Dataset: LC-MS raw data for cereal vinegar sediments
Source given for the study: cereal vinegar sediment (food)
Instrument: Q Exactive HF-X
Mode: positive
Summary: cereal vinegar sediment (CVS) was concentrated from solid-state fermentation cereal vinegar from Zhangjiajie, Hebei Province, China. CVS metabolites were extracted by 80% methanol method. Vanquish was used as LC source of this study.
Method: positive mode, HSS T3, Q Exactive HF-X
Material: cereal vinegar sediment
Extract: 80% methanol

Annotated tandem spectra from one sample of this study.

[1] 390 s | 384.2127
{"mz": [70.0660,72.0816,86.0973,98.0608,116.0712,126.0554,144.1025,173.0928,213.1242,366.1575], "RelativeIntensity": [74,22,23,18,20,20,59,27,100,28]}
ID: Likely formula C18H29N3O6 ([M+H]+, ion C18H30N3O6+).
Possible structures for C18H29N3O6 [M+H]+ (probability): CC(O)C(=O)NC(C(=O)N1CCCC1C(=O)N1CCCC1C(=O)O)C(C)C (in silico), p=0.10; not listed, p=0.90
Annotated peaks: 70.0660 C4H8N+; 72.0816 C4H10N+; 86.0973 C5H12N+; 98.0608 C5H8NO+; 116.0712 C5H10NO2+; 126.0554 C6H8NO2+; 144.1025 C7H14NO2+; 173.0928 C7H13N2O3+; 213.1242 C10H17N2O3+

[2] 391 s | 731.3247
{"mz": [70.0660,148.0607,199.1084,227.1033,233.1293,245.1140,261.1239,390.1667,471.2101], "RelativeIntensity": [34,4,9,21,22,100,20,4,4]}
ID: Likely formula C34H46N6O12 ([M+H]+, ion C34H47N6O12+). Class: Polypeptides.
Annotated peaks: 70.0660 C4H8N+; 148.0607 C5H10NO4+; 199.1084 C9H15N2O3+; 227.1033 C10H15N2O4+; 233.1293 C13H17N2O2+; 245.1140 C10H17N2O5+; 261.1239 C14H17N2O3+; 390.1667 C19H24N3O6+; 471.2101 C20H31N4O9+

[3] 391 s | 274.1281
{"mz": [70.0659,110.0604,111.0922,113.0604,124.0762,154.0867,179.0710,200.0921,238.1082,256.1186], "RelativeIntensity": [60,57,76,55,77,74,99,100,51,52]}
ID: The ion is C12H20NO6+.
Annotated peaks: 70.0659 C4H8N+; 110.0604 C6H8NO+; 113.0604 C6H9O2+; 124.0762 C7H10NO+; 154.0867 C8H12NO2+; 179.0710 C10H11O3+ loss of C2H9NO3; 200.0921 C9H14NO4+ loss of C3H6O2; 238.1082 C12H16NO4+ loss of 2 H2O; 256.1186 C12H18NO5+ loss of H2O

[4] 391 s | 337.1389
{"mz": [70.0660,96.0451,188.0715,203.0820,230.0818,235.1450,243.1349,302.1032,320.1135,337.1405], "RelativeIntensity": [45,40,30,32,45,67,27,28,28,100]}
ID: The ion is C16H21N2O6+.
Annotated peaks: 70.0660 C4H8N+; 96.0451 C5H6NO+; 188.0715 C11H10NO2+; 203.0820 C11H11N2O2+; 230.0818 C13H12NO3+; 235.1450 C13H19N2O2+; 302.1032 C16H16NO5+ loss of H2O + NH3; 320.1135 C16H18NO6+ loss of NH3; 337.1405 C16H21N2O6+ (precursor)

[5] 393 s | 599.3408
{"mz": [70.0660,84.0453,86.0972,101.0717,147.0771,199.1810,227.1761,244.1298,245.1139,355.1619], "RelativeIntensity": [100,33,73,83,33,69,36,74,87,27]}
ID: Likely formula C27H46N6O9 ([M+H]+, ion C27H47N6O9+).
Annotated peaks: 70.0660 C4H8N+; 84.0453 C4H6NO+; 86.0972 C5H12N+; 101.0717 C4H9N2O+; 147.0771 C5H11N2O3+; 199.1810 C11H23N2O+; 227.1761 C12H23N2O2+; 244.1298 C10H18N3O4+; 245.1139 C10H17N2O5+; 355.1619 C15H23N4O6+

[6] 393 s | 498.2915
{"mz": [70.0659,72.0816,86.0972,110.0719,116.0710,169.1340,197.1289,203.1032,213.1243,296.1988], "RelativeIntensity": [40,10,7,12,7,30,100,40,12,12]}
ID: Likely formula C23H39N5O7 ([M+H]+, ion C23H40N5O7+). Class: Polypeptides.
Annotated peaks: 70.0659 C4H8N+; 72.0816 C4H10N+; 86.0972 C5H12N+; 110.0719 C5H8N3+; 116.0710 C5H10NO2+; 169.1340 C9H17N2O+; 197.1289 C10H17N2O2+; 203.1032 C8H15N2O4+; 213.1243 C10H17N2O3+; 296.1988 C15H26N3O3+

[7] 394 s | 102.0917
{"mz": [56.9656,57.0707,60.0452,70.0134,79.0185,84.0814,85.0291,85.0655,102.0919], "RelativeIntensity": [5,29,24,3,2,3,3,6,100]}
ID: The ion is C5H12NO+.
Annotated peaks: 57.0707 C4H9+ loss of CH3NO; 60.0452 C2H6NO+ loss of C3H6; 84.0814 C5H10N+ loss of H2O; 85.0655 C5H9O+ loss of NH3; 102.0919 C5H12NO+ (precursor)

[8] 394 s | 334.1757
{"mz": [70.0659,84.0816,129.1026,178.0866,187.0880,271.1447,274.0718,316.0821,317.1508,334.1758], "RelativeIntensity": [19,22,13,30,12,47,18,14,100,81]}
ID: Best ion formula, uncertain: C17H24N3O4+.
Annotated peaks: 70.0659 C4H8N+; 84.0816 C5H10N+; 129.1026 C6H13N2O+; 178.0866 C10H12NO2+; 187.0880 C11H11N2O+; 271.1447 C16H19N2O2+ loss of CH5NO2; 317.1508 C17H21N2O4+ loss of NH3; 334.1758 C17H24N3O4+ (precursor)

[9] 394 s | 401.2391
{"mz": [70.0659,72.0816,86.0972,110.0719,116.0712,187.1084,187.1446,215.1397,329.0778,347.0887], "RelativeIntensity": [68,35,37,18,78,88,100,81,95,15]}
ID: Likely formula C18H32N4O6 ([M+H]+, ion C18H33N4O6+).
Annotated peaks: 70.0659 C4H8N+; 72.0816 C4H10N+; 86.0972 C5H12N+; 110.0719 C5H8N3+; 116.0712 C5H10NO2+; 187.1084 C8H15N2O3+; 187.1446 C9H19N2O2+; 215.1397 C10H19N2O3+

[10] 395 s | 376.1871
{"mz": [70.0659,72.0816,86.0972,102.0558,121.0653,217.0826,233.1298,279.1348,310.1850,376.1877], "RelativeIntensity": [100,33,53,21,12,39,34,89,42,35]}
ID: Likely formula C19H25N3O5 ([M+H]+, ion C19H26N3O5+).
Annotated peaks: 70.0659 C4H8N+; 72.0816 C4H10N+; 86.0972 C5H12N+; 102.0558 C4H8NO2+; 121.0653 C8H9O+; 217.0826 C8H13N2O5+; 233.1298 C13H17N2O2+; 279.1348 C14H19N2O4+ loss of C5H7NO; 376.1877 C19H26N3O5+ (precursor)

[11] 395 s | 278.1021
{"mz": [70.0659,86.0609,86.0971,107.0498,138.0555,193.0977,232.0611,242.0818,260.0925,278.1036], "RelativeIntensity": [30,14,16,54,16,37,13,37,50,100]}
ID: The ion is C14H16NO5+.
Annotated peaks: 70.0659 C4H8N+; 86.0609 C4H8NO+; 107.0498 C7H7O+; 138.0555 C7H8NO2+; 232.0611 C12H10NO4+ loss of C2H6O; 242.0818 C14H12NO3+ loss of 2 H2O; 260.0925 C14H14NO4+ loss of H2O; 278.1036 C14H16NO5+ (precursor)

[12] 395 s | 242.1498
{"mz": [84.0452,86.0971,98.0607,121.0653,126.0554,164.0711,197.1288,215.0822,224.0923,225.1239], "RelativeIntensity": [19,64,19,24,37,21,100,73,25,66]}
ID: The ion is C11H20N3O3+. Class: Carboxylic acids and derivatives.
Annotated peaks: 84.0452 C4H6NO+; 86.0971 C5H12N+; 98.0607 C5H8NO+; 121.0653 C8H9O+; 126.0554 C6H8NO2+; 164.0711 C9H10NO2+ loss of C2H10N2O; 197.1288 C10H17N2O2+ loss of CH3NO; 225.1239 C11H17N2O3+ loss of NH3

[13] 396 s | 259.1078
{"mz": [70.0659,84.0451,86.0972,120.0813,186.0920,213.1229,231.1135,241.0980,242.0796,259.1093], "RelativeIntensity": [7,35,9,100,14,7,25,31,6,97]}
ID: The ion is C14H15N2O3+. Class: Carboxylic acids and derivatives.
Annotated peaks: 70.0659 C4H8N+; 84.0451 C4H6NO+; 120.0813 C8H10N+; 186.0920 C12H12NO+ loss of C2H3NO2; 231.1135 C13H15N2O2+ loss of CO; 241.0980 C14H13N2O2+ loss of H2O; 259.1093 C14H15N2O3+ (precursor)

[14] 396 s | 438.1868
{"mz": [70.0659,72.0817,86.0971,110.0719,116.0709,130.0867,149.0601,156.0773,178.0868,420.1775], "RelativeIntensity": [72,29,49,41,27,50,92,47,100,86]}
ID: Best ion formula, uncertain: C20H28N3O8+. This ion alone may not settle the call.
Annotated peaks: 70.0659 C4H8N+; 72.0817 C4H10N+; 86.0971 C5H12N+; 110.0719 C5H8N3+; 116.0709 C5H10NO2+; 130.0867 C6H12NO2+; 149.0601 C9H9O2+; 156.0773 C6H10N3O2+; 178.0868 C10H12NO2+; 420.1775 C20H26N3O7+ loss of H2O

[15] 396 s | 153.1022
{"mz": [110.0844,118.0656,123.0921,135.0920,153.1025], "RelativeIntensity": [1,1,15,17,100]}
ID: The ion is C8H13N2O+.
Annotated peaks: 118.0656 C8H8N+ loss of H2O + NH3; 123.0921 C7H11N2+ loss of CH2O; 135.0920 C8H11N2+ loss of H2O; 153.1025 C8H13N2O+ (precursor)

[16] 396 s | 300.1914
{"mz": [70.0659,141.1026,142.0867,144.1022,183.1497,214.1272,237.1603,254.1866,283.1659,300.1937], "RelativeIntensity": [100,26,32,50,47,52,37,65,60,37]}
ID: Likely formula C14H25N3O4 ([M+H]+, ion C14H26N3O4+).
Annotated peaks: 70.0659 C4H8N+; 141.1026 C7H13N2O+; 142.0867 C7H12NO2+; 144.1022 C7H14NO2+; 183.1497 C10H19N2O+; 237.1603 C13H21N2O2+ loss of CH5NO2; 254.1866 C13H24N3O2+ loss of CH2O2; 283.1659 C14H23N2O4+ loss of NH3; 300.1937 C14H26N3O4+ (precursor)

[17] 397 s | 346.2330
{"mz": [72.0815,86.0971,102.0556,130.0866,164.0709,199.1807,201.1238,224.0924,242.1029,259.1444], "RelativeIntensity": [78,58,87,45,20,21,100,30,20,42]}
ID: Likely formula C16H31N3O5 ([M+H]+, ion C16H32N3O5+).
Annotated peaks: 72.0815 C4H10N+; 86.0971 C5H12N+; 102.0556 C4H8NO2+; 130.0866 C6H12NO2+; 164.0709 C9H10NO2+; 199.1807 C11H23N2O+; 201.1238 C9H17N2O3+

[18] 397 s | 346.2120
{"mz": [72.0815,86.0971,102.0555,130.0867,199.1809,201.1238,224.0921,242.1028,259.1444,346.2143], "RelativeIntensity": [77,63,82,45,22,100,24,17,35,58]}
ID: Formula C19H27N3O3 ([M+H]+), rings plus double bonds: 8. No structure assigned.
Annotated peaks: 72.0815 C4H10N+; 86.0971 C5H12N+; 102.0555 C4H8NO2+; 130.0867 C6H12NO2+; 199.1809 C11H23N2O+; 201.1238 C9H17N2O3+; 259.1444 C15H19N2O2+ loss of C4H9NO; 346.2143 C19H28N3O3+ (precursor)

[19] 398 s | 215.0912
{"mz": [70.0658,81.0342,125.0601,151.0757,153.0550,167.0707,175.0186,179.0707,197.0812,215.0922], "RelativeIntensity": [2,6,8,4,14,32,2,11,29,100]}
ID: Likely formula C10H14O5 ([M+H]+, ion C10H15O5+).
Annotated peaks: 81.0342 C5H5O+; 125.0601 C7H9O2+ loss of C3H6O3; 151.0757 C9H11O2+ loss of CH2O2 + H2O; 153.0550 C8H9O3+ loss of C2H6O2; 167.0707 C9H11O3+ loss of CH4O2; 179.0707 C10H11O3+ loss of 2 H2O; 197.0812 C10H13O4+ loss of H2O; 215.0922 C10H15O5+ (precursor)

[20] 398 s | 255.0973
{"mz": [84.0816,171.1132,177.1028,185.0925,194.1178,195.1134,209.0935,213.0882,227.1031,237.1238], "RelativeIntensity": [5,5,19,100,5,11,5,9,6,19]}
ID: The ion is C11H15N2O5+. This ion alone may not settle the call.
Annotated peaks: 84.0816 C5H10N+; 171.1132 C8H15N2O2+ loss of C3O3; 177.1028 C10H13N2O+ loss of CH2O4; 185.0925 C8H13N2O3+ loss of C3H2O2; 209.0935 C10H13N2O3+ loss of CH2O2; 213.0882 C9H13N2O4+ loss of C2H2O; 227.1031 C10H15N2O4+ loss of CO

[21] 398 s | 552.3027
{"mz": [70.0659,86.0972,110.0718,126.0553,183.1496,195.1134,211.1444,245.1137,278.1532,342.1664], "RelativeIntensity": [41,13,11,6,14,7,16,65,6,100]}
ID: Likely formula C26H41N5O8 ([M+H]+, ion C26H42N5O8+). Class: Polypeptides.
Annotated peaks: 70.0659 C4H8N+; 86.0972 C5H12N+; 110.0718 C5H8N3+; 126.0553 C6H8NO2+; 183.1496 C10H19N2O+; 195.1134 C10H15N2O2+; 211.1444 C11H19N2O2+; 245.1137 C10H17N2O5+; 342.1664 C15H24N3O6+

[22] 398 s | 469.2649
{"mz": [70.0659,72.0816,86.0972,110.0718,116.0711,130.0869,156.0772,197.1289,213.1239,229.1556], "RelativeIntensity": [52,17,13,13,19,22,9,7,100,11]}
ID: Likely formula C22H36N4O7 ([M+H]+, ion C22H37N4O7+). Class: Polypeptides.
Annotated peaks: 70.0659 C4H8N+; 72.0816 C4H10N+; 86.0972 C5H12N+; 110.0718 C5H8N3+; 116.0711 C5H10NO2+; 130.0869 C6H12NO2+; 156.0772 C6H10N3O2+; 197.1289 C10H17N2O2+; 213.1239 C10H17N2O3+; 229.1556 C11H21N2O3+

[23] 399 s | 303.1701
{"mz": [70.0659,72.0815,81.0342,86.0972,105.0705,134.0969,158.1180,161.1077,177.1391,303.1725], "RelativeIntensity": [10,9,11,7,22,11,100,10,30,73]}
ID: Best ion formula, uncertain: C17H23N2O3+.
Annotated peaks: 70.0659 C4H8N+; 72.0815 C4H10N+; 81.0342 C5H5O+; 86.0972 C5H12N+; 105.0705 C8H9+; 134.0969 C9H12N+; 158.1180 C8H16NO2+; 161.1077 C10H13N2+; 177.1391 C11H17N2+; 303.1725 C17H23N2O3+ (precursor)

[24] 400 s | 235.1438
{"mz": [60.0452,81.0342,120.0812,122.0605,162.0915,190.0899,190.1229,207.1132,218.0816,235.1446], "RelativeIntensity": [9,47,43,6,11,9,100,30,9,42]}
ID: The ion is C13H19N2O2+.
Annotated peaks: 60.0452 C2H6NO+; 81.0342 C5H5O+; 120.0812 C8H10N+; 122.0605 C7H8NO+; 162.0915 C10H12NO+ loss of C3H7NO; 190.1229 C12H16NO+ loss of CH3NO; 207.1132 C11H15N2O2+ loss of C2H4; 235.1446 C13H19N2O2+ (precursor)

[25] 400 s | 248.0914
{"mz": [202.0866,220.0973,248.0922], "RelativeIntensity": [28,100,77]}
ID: The ion is C13H14NO4+.
Annotated peaks: 202.0866 C12H12NO2+ loss of CH2O2; 220.0973 C12H14NO3+ loss of CO; 248.0922 C13H14NO4+ (precursor)

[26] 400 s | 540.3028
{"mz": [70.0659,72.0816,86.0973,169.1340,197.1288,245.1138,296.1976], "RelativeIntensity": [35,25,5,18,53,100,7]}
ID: Likely formula C25H41N5O8 ([M+H]+, ion C25H42N5O8+).
Possible structures for C25H41N5O8 [M+H]+ (probability): CC(C)C(N)C(=O)N1CCCC1C(=O)NC(C(=O)N1CCCC1C(=O)NC(CCC(=O)O)C(=O)O)C(C)C (in silico), p=0.17; not listed, p=0.83
Annotated peaks: 70.0659 C4H8N+; 72.0816 C4H10N+; 86.0973 C5H12N+; 169.1340 C9H17N2O+; 197.1288 C10H17N2O2+; 245.1138 C10H17N2O5+; 296.1976 C15H26N3O3+

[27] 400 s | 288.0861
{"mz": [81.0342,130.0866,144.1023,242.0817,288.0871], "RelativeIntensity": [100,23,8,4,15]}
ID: Best ion formula, uncertain: C15H14NO5+.
Annotated peaks: 81.0342 C5H5O+; 242.0817 C14H12NO3+ loss of CH2O2; 288.0871 C15H14NO5+ (precursor)

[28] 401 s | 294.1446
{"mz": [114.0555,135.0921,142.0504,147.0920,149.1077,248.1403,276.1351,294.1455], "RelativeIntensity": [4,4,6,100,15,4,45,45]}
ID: The ion is C14H20N3O4+. Class: Carboxylic acids and derivatives.
Annotated peaks: 114.0555 C5H8NO2+; 135.0921 C8H11N2+; 142.0504 C6H8NO3+; 147.0920 C9H11N2+; 149.1077 C9H13N2+; 248.1403 C13H18N3O2+ loss of CH2O2; 276.1351 C14H18N3O3+ loss of H2O; 294.1455 C14H20N3O4+ (precursor)

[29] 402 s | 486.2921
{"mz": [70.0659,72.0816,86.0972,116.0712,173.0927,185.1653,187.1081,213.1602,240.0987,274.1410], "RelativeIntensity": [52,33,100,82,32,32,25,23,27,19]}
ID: Likely formula C22H39N5O7 ([M+H]+, ion C22H40N5O7+). Class: Polypeptides.
Annotated peaks: 70.0659 C4H8N+; 72.0816 C4H10N+; 86.0972 C5H12N+; 116.0712 C5H10NO2+; 173.0927 C7H13N2O3+; 185.1653 C10H21N2O+; 187.1081 C8H15N2O3+; 213.1602 C11H21N2O2+; 240.0987 C10H14N3O4+; 274.1410 C11H20N3O5+

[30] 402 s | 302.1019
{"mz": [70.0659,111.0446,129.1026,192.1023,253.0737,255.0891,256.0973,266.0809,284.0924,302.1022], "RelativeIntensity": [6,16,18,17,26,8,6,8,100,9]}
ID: Best ion formula, uncertain: C16H16NO5+.
Annotated peaks: 70.0659 C4H8N+; 111.0446 C6H7O2+; 253.0737 C15H11NO3+•; 256.0973 C15H14NO3+ loss of CH2O2; 284.0924 C16H14NO4+ loss of H2O; 302.1022 C16H16NO5+ (precursor)

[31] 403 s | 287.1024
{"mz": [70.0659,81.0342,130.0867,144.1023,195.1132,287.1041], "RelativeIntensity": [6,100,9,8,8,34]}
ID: Best ion formula, uncertain: C15H15N2O4+.
Annotated peaks: 70.0659 C4H8N+; 81.0342 C5H5O+; 287.1041 C15H15N2O4+ (precursor)

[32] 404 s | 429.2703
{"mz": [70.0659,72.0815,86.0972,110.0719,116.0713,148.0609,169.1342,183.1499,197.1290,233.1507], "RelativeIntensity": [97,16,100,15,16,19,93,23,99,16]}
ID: The ion is C20H37N4O6+. Class: Polypeptides.
Annotated peaks: 70.0659 C4H8N+; 72.0815 C4H10N+; 86.0972 C5H12N+; 110.0719 C5H8N3+; 116.0713 C5H10NO2+; 148.0609 C5H10NO4+; 169.1342 C9H17N2O+; 183.1499 C10H19N2O+; 197.1290 C10H17N2O2+; 233.1507 C10H21N2O4+

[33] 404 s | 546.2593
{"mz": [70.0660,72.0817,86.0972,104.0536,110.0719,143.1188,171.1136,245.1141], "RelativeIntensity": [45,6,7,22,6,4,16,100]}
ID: Likely formula C23H39N5O8S ([M+H]+, ion C23H40N5O8S+).
Annotated peaks: 70.0660 C4H8N+; 72.0817 C4H10N+; 86.0972 C5H12N+; 104.0536 C4H10NS+; 110.0719 C5H8N3+; 143.1188 C7H15N2O+; 171.1136 C8H15N2O2+; 245.1141 C10H17N2O5+

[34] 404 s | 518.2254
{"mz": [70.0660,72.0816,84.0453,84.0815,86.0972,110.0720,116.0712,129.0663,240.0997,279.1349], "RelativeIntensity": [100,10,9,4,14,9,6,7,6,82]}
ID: Likely formula C24H31N5O8 ([M+H]+, ion C24H32N5O8+).
Annotated peaks: 70.0660 C4H8N+; 72.0816 C4H10N+; 84.0453 C4H6NO+; 84.0815 C5H10N+; 86.0972 C5H12N+; 110.0720 C5H8N3+; 116.0712 C5H10NO2+; 129.0663 C5H9N2O2+; 240.0997 C10H14N3O4+; 279.1349 C14H19N2O4+

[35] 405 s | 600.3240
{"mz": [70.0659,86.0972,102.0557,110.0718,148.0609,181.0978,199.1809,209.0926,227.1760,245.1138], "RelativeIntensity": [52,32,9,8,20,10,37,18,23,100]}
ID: Likely formula C27H45N5O10 ([M+H]+, ion C27H46N5O10+). Class: Polypeptides.
Annotated peaks: 70.0659 C4H8N+; 86.0972 C5H12N+; 102.0557 C4H8NO2+; 110.0718 C5H8N3+; 148.0609 C5H10NO4+; 181.0978 C9H13N2O2+; 199.1809 C11H23N2O+; 209.0926 C10H13N2O3+; 227.1760 C12H23N2O2+; 245.1138 C10H17N2O5+

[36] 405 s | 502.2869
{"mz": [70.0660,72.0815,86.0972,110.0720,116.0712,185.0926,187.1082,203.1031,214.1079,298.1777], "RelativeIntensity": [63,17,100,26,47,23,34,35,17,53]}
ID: Likely formula C22H39N5O8 ([M+H]+, ion C22H40N5O8+).
Annotated peaks: 70.0660 C4H8N+; 72.0815 C4H10N+; 86.0972 C5H12N+; 110.0720 C5H8N3+; 116.0712 C5H10NO2+; 185.0926 C8H13N2O3+; 187.1082 C8H15N2O3+; 203.1031 C8H15N2O4+; 214.1079 C10H16NO4+; 298.1777 C14H24N3O4+

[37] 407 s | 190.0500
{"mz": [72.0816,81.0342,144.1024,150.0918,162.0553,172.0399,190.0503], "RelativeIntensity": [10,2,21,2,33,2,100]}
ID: Likely formula C10H7NO3 ([M+H]+, ion C10H8NO3+).
Possible structures for C10H7NO3 [M+H]+ (probability): Kynurenic acid, O=C(O)c1cc(=O)c2ccccc2[nH]1, p=0.30; 8-hydroxy-2-quinolinecarboxylic acid, O=C(O)c1ccc2cccc(O)c2n1, p=0.05; not listed, p=0.65
Annotated peaks: 81.0342 C5H5O+; 162.0553 C9H8NO2+ loss of CO; 172.0399 C10H6NO2+ loss of H2O; 190.0503 C10H8NO3+ (precursor)

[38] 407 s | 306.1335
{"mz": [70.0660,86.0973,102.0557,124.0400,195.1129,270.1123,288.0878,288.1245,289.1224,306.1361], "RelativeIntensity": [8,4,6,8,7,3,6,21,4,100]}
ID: The ion is C16H20NO5+.
Annotated peaks: 70.0660 C4H8N+; 86.0973 C5H12N+; 102.0557 C4H8NO2+; 124.0400 C6H6NO2+; 288.1245 C16H18NO4+ loss of H2O; 306.1361 C16H20NO5+ (precursor)
